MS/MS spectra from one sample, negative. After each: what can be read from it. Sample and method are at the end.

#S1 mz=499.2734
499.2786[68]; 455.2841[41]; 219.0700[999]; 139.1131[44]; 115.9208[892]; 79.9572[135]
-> No annotation.

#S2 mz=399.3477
399.3480[999] C24H47O4- precursor; 323.3307[16]; 75.0086[27] C2H3O3-; 72.9929[283] C2HO3-; 58.0056[7]
-> Composition C24H47O4-; not identified further.

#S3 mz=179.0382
179.0386[999] C6H11O4S- precursor; 151.0433[20]; 115.0766[31] C6H11O2-; 99.0816[71] C6H11O-; 80.9650[61] HO3S-; 79.9572[631]
-> Likely formula C6H12O4S ([M-H]-, ion C6H11O4S-).
Possible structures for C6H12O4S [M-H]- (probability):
[(E)-hex-1-enyl] hydrogen sulfate, CCCCC=COS(=O)(=O)O (0.14)
4-methyl-2-oxopentane-1-sulfonic acid, CC(C)CC(=O)CS(=O)(=O)O (0.04)
something else (0.82)

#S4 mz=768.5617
768.5640[981] C43H78NO10- precursor; 606.5107[329] C37H68NO5-; 588.5007[780] C37H66NO4-; 253.2540[234] C17H33O-; 179.0564[258] C6H11O6-; 119.0350[559] C4H7O4-
113.0245[345] C5H5O3-; 101.0245[568] C4H5O3-; 89.0243[868] C3H5O3-; 72.9929[221] C2HO3-; 71.0136[999] C3H3O2-; 59.0135[664] C2H3O2-
-> Composition C43H78NO10-; not identified further.

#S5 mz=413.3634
413.3637[999] C25H49O4- precursor; 337.3473[21] C23H45O-; 75.0086[25] C2H3O3-; 72.9929[254] C2HO3-
-> Likely formula C25H50O4 ([M-H]-, ion C25H49O4-).
Possible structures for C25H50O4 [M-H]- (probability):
CCCCCCCCCCCCCCCCCCCCCCC(O)C(O)C(=O)O (in silico) (0.15)
CC(C)CCCC(C)CCCC(C)CCCC(C)CCCCC(O)C(O)C(=O)O (in silico) (0.03)
something else (0.82)

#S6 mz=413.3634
413.3640[999] C25H49O4- precursor; 337.3487[8] C23H45O-; 75.0086[20] C2H3O3-; 72.9929[119] C2HO3-
-> Likely formula C25H50O4 ([M-H]-, ion C25H49O4-).
Possible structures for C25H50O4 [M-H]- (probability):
CCCCCCCCCCCCCCCCCCCCCCC(O)C(O)C(=O)O (in silico) (0.15)
CC(C)CCCC(C)CCCC(C)CCCC(C)CCCCC(O)C(O)C(=O)O (in silico) (0.03)
something else (0.82)

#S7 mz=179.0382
179.0386[517] C6H11O4S- precursor; 99.0815[130] C6H11O-; 80.9650[67] HO3S-; 79.9572[999]
-> Likely formula C6H12O4S ([M-H]-, ion C6H11O4S-).
Possible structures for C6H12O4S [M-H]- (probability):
[(E)-hex-1-enyl] hydrogen sulfate, CCCCC=COS(=O)(=O)O (0.14)
4-methyl-2-oxopentane-1-sulfonic acid, CC(C)CC(=O)CS(=O)(=O)O (0.04)
something else (0.82)

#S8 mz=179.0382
179.0386[999] C6H11O4S- precursor; 99.0815[64] C6H11O-; 80.9650[65] HO3S-; 79.9572[652]
-> Likely formula C6H12O4S ([M-H]-, ion C6H11O4S-).
Possible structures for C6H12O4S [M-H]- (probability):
[(E)-hex-1-enyl] hydrogen sulfate, CCCCC=COS(=O)(=O)O (0.14)
4-methyl-2-oxopentane-1-sulfonic acid, CC(C)CC(=O)CS(=O)(=O)O (0.04)
something else (0.82)

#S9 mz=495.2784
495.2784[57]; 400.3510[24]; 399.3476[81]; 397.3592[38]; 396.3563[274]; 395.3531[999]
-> Unknown.

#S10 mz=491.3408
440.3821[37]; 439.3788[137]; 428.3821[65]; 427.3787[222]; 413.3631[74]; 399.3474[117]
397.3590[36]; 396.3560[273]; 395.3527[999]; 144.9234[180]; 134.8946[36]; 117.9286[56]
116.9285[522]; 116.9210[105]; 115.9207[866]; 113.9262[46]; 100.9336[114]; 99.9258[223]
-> No annotation.

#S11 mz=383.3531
383.3532[999] C24H47O3- precursor; 365.3438[6]; 337.3476[250] C23H45O-; 335.3318[10]
-> Composition C24H47O3-; not identified further.

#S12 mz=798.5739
752.5690[999] C43H78NO9-; 572.5053[79] C37H66NO3-; 119.0350[71] C4H7O4-; 101.0245[71] C4H5O3-; 89.0245[132] C3H5O3-; 71.0137[67] C3H3O2-
59.0135[75] C2H3O2-
-> Composition C44H80NO11-; not identified further.
